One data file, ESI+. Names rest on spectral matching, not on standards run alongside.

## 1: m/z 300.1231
89.038 [125] "C7H5+"
91.054 [284] "C7H7+ benzyl/tropylium"
93.070 [159] "C7H9+"
103.054 [170] "C8H7+"
117.033 [114] "C8H5O+"
121.064 [659] "C8H9O+ from *CCc1ccc(O)cc1"
135.044 [204] "C8H7O2+ from *C=Cc1ccc(O)c(O)c1"
147.045 [114]
163.039 [999] "C9H7O3+ caffeoyl acylium"
163.055 [148]
212.906 [101]
-> Level 2: n-trans-caffeoyltyramine | C17H17NO4 | [M+H]+ | O=C(C=Cc1ccc(O)c(O)c1)NCCc1ccc(O)cc1. Belongs to Phenylpropanoids and polyketides > Cinnamic acids and derivatives.

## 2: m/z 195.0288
44.957 [127]
89.039 [206] "C7H5+"
121.029 [238] "C7H5O2+"
139.040 [412] "C7H7O3+"
145.029 [190]
149.024 [428] "C8H5O3+"
177.055 [412]
195.029 [999] "C9H7O5+ (precursor)"
-> C9H7O5+; most likely C9H6O5 as [M+H]+. No structure assigned.
Ranked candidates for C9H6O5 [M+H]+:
3,7,8-trihydroxychromen-2-one, O=c1oc2c(O)c(O)ccc2cc1O, p=14%
6,7,8-trihydroxycoumarin, O=c1ccc2cc(O)c(O)c(O)c2o1, p=8%
3,6,7-Trihydroxycoumarin, O=c1oc2cc(O)c(O)cc2cc1O, p=5%
not listed, p=73%

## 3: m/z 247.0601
147.044 [39]
175.039 [28]
176.047 [31]
186.032 [21]
203.034 [464] "C11H7O4+"
232.037 [999] "C12H8O5+•"
247.060 [746] "C13H11O5+ (precursor)"
-> C13H11O5+; most likely C13H10O5 as [M+H]+. No structure assigned. Class: Benzopyrans.
Ranked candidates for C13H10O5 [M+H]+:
Khellol, COc1c2ccoc2cc2oc(CO)cc(=O)c12, p=19%
5,6-dimethoxyfuro[2,3-h]chromen-2-one, COc1c(OC)c2occc2c2oc(=O)ccc12, p=7%
not listed, p=74%

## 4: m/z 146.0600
64.927 [33]
91.054 [334] "C7H7+"
117.058 [100] "C8H7N+•"
118.065 [999] "C8H8N+"
146.060 [342] "C9H8NO+ (precursor)"
-> Ion formula C9H8NO+; adduct and structure open.

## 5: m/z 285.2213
59.019 [303]
67.054 [357] "C5H7+"
69.070 [428] "C5H9+"
91.054 [464] "C7H7+"
93.070 [350] "C7H9+"
95.086 [999] "C7H11+"
117.069 [357] "C9H9+"
117.112 [282]
119.086 [392] "C9H11+"
123.867 [328]
125.965 [271]
135.118 [300] "C10H15+"
156.809 [278]
157.101 [346] "C12H13+"
212.044 [392]
267.212 [571]
285.221 [999] "C20H29O+ (precursor)"
-> Ion formula C20H29O+; adduct and structure open.
Ranked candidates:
C=CC12CCC(O)CC1=CCC1C2CCC2(C)C(O)CCC12 as [M+H-H2O]+, p=10%
Tigestol, C#CC1(O)CCC2C3CCC4=C(CCCC4)C3CCC21C as [M+H]+, p=4%
not listed, p=86%

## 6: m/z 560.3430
67.054 [176] "C5H7+"
81.070 [323] "C6H9+"
85.029 [166] "C4H5O2+"
91.054 [319] "C7H7+"
93.070 [257] "C7H9+"
95.086 [571] "C7H11+"
105.070 [233] "C8H9+"
107.086 [152] "C8H11+"
109.101 [266] "C8H13+"
117.070 [205] "C9H9+"
119.086 [247] "C9H11+"
121.101 [147] "C9H13+"
131.086 [285] "C10H11+"
143.085 [152] "C11H11+"
145.101 [233] "C11H13+"
187.148 [247] "C14H19+"
267.210 [476] "C20H27+"
285.221 [999] "C20H29O+"
-> C28H50NO10+; most likely C28H46O10 as [M+NH4]+. No structure assigned. Class: Prenol lipids.

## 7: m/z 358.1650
165.071 [88] "C13H9+"
194.073 [88]
195.080 [96] "C14H11O+"
222.068 [104] "C15H10O2+•"
225.091 [112] "C15H13O2+"
237.091 [599] "C16H13O2+"
240.079 [236] "C15H12O3+•"
251.071 [124]
253.086 [252] "C16H13O3+"
255.102 [332] "C16H15O3+"
265.086 [759] "C17H13O3+"
280.109 [999] "C18H16O3+•"
281.081 [599] "C17H13O4+"
283.097 [200] "C17H15O4+"
296.104 [679] "C18H16O4+•"
297.113 [232] "C18H17O4+"
298.120 [759] "C18H18O4+•"
311.128 [999] "C19H19O4+"
-> Ion formula C20H24NO5+; adduct and structure open.

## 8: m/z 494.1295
86.117 [160]
91.054 [358] "C7H7+"
107.141 [155]
119.050 [245] "C8H7O+"
147.044 [396] "C9H7O2+"
175.039 [377] "C10H7O3+"
207.065 [999] "C11H11O4+"
334.887 [226]
-> Formula only (level 4): C22H20O12, [M+NH4]+.

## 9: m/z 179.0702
55.018 [719] "C3H3O+"
91.054 [839] "C7H7+"
99.900 [344]
111.987 [392]
119.049 [639] "C8H7O+"
138.993 [519]
147.044 [879] "C9H7O2+"
161.060 [719] "C10H9O2+"
179.070 [999] "C10H11O3+ (precursor)"
-> Ion formula C10H11O3+; adduct and structure open. Class: Phenols.

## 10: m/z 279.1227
159.081 [371] "C11H11O+"
173.096 [999] "C12H13O+"
177.056 [285] "C10H9O3+"
187.075 [314] "C12H11O2+"
201.091 [514] "C13H13O2+"
219.100 [400]
279.123 [571] "C15H19O5+ (precursor)"
-> Ion formula C15H19O5+; adduct and structure open.

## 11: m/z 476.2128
85.029 [76] "C4H5O2+"
91.054 [65] "C7H7+"
131.085 [128] "C10H11+"
151.039 [63] "C8H7O3+"
153.055 [63] "C8H9O3+"
158.073 [128] "C11H10O+•"
159.081 [217] "C11H11O+"
165.055 [59] "C9H9O3+"
173.096 [348] "C12H13O+"
177.055 [161] "C10H9O3+"
187.076 [161] "C12H11O2+"
189.054 [72] "C11H9O3+"
191.107 [50] "C12H15O2+"
201.091 [326] "C13H13O2+"
215.070 [119] "C13H11O3+"
219.102 [139] "C13H15O3+"
247.096 [282] "C14H15O4+"
279.123 [999] "C15H19O5+"
-> C21H34NO11+; most likely C21H30O11 as [M+NH4]+. No structure assigned.

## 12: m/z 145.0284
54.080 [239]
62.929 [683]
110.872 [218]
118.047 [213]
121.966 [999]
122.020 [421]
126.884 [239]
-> No confident match or formula.

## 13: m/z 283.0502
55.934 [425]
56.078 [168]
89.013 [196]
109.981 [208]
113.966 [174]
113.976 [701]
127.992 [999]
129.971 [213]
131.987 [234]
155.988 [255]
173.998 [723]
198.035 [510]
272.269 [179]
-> Unknown.

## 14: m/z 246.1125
74.974 [117]
157.089 [200] "C11H11N+•"
160.076 [162] "C10H10NO+"
162.055 [275] "C9H8NO2+"
167.073 [150] "C12H9N+•"
174.091 [187] "C11H12NO+"
175.101 [117]
176.072 [175] "C10H10NO2+"
176.108 [125] "C11H14NO+"
185.083 [300] "C12H11NO+•"
188.071 [412] "C11H10NO2+"
200.107 [300] "C13H14NO+"
203.093 [137] "C12H13NO2+•"
204.102 [150] "C12H14NO2+"
213.078 [200] "C13H11NO2+•"
218.118 [362] "C13H16NO2+"
228.102 [999] "C14H14NO2+"
246.113 [437] "C14H16NO3+ (precursor)"
-> Ion formula C14H16NO3+; adduct and structure open.

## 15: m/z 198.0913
55.054 [17] "C4H7+"
55.934 [43]
69.070 [26]
127.992 [16]
130.065 [17] "C9H8N+"
131.987 [15]
132.044 [19] "C8H6NO+"
152.062 [25]
153.070 [53] "C12H9+"
154.065 [19] "C11H8N+"
155.073 [16]
156.138 [26]
158.060 [16] "C10H8NO+"
170.096 [35] "C12H12N+"
179.073 [13]
180.081 [273] "C13H10N+"
183.068 [263] "C12H9NO+•"
198.091 [999] "C13H12NO+ (precursor)"
-> Ion formula C13H12NO+; adduct and structure open.

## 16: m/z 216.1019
103.054 [25]
115.054 [22]
130.065 [254] "C9H8N+"
132.044 [73] "C8H6NO+"
143.085 [23]
146.060 [73] "C9H8NO+"
152.062 [69]
153.070 [111] "C12H9+"
154.065 [50] "C11H8N+"
155.073 [42]
158.060 [211] "C10H8NO+"
165.057 [22]
170.096 [69] "C12H12N+"
179.073 [42]
180.081 [423] "C13H10N+"
183.068 [538] "C12H9NO+•"
198.091 [999] "C13H12NO+"
216.102 [58] "C13H14NO2+ (precursor)"
-> C13H14NO2+; most likely C13H13NO2 as [M+H]+. No structure assigned. Class: Indoles and derivatives.

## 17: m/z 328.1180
79.909 [139]
89.039 [210] "C7H5+"
107.050 [158] "C7H7O+"
117.034 [226] "C8H5O+"
130.957 [161]
135.045 [161] "C8H7O2+"
145.029 [516] "C9H5O2+"
177.055 [999] "C10H9O3+"
272.853 [132]
-> Ion formula C18H18NO5+; adduct and structure open.

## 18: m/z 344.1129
89.039 [276] "C7H5+"
117.034 [207] "C8H5O+"
134.037 [126] "C8H6O2+•"
135.044 [102] "C8H7O2+"
149.060 [264] "C9H9O2+"
163.039 [172] "C9H7O3+"
177.055 [999] "C10H9O3+"
-> Ion formula C18H18NO6+; adduct and structure open.

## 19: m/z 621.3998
73.028 [999] "C3H5O2+"
81.070 [489] "C6H9+"
91.054 [550] "C7H7+"
95.086 [734] "C7H11+"
105.070 [571] "C8H9+"
109.101 [408] "C8H13+"
119.085 [510] "C9H11+"
121.101 [428] "C9H13+"
131.085 [469] "C10H11+"
143.085 [408] "C11H11+"
145.101 [530] "C11H13+"
157.101 [408] "C12H13+"
171.117 [591] "C13H15+"
185.132 [408] "C14H17+"
241.195 [938] "C18H25+"
381.278 [999] "C26H37O2+"
441.225 [877]
561.269 [938]
-> Ion formula C35H57O9+; adduct and structure open. Class: Steroids and steroid derivatives.

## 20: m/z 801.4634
91.054 [558] "C7H7+"
93.070 [470] "C7H9+"
95.086 [999] "C7H11+"
105.070 [735] "C8H9+"
107.086 [441] "C8H11+"
109.102 [441] "C8H13+"
119.086 [558] "C9H11+"
131.086 [529] "C10H11+"
143.086 [529] "C11H11+"
145.101 [735] "C11H13+"
155.086 [441] "C12H11+"
171.117 [793] "C13H15+"
241.196 [676] "C18H25+"
295.242 [470] "C22H31+"
311.237 [558] "C22H31O+"
313.252 [529] "C22H33O+"
381.280 [999]
399.289 [735] "C26H39O3+"
-> Ion formula C41H69O15+; adduct and structure open.
